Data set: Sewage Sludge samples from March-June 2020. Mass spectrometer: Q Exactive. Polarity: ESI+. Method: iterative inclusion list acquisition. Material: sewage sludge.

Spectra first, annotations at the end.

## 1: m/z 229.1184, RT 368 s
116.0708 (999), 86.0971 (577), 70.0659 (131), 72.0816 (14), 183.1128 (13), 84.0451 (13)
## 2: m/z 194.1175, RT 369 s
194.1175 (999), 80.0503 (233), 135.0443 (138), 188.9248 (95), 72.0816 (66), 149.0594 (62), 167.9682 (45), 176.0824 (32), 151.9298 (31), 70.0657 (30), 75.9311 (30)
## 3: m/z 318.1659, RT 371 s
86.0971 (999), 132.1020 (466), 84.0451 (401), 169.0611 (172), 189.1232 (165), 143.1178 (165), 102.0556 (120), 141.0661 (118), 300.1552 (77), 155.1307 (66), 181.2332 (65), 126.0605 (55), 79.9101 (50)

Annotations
1 (229.1184): Ion C10H17N2O4+, likely [M+H]+ of C10H16N2O4; structure open. Likely class: Carboxylic acids and derivatives. (p = 0.88).
Peaks:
- m/z 70.0659 C4H8N+
- m/z 86.0971 C5H12N+
- m/z 116.0708 C5H10NO2+
Candidates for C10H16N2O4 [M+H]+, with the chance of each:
- Pyroglutamylvaline, CC(C)C(NC(=O)C1CCC(=O)N1)C(=O)O, p=0.24
- Hydroxyprolyl-Proline, O=C(O)C1CCCN1C(=O)C1CC(O)CN1, p=0.03
- CC(C)C(N)C(=O)N1C(=O)CCC1C(=O)O, p=0.03
- other, p=0.70
2 (194.1175): The ion is C11H16NO2+. May be an in-source fragment.
Peaks:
- m/z 70.0657 C4H8N+
- m/z 72.0816 C4H10N+
- m/z 80.0503 C5H6N+
- m/z 135.0443 C8H7O2+ (C3H9N lost)
- m/z 149.0594 C9H9O2+ (C2H7N lost)
- m/z 194.1175 precursor
3 (318.1659): Ion C13H24N3O6+, likely [M+H]+ of C13H23N3O6; structure open. Likely class: Carboxylic acids and derivatives. (p = 0.97).
Peaks:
- m/z 84.0451 C4H6NO+
- m/z 86.0971 C5H12N+
- m/z 102.0556 C4H8NO2+
- m/z 132.1020 C6H14NO2+
- m/z 141.0661 C6H9N2O2+
- m/z 143.1178 C7H15N2O+
- m/z 169.0611 C7H9N2O3+
- m/z 189.1232 C8H17N2O3+
Candidates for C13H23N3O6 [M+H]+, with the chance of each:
- Glu-Gly-Leu, CC(C)CC(NC(=O)CNC(=O)C(N)CCC(=O)O)C(=O)O, p=0.16
- Glu-Gly-Ile, CCC(C)C(NC(=O)CNC(=O)C(N)CCC(=O)O)C(=O)O, p=0.08
- other, p=0.76
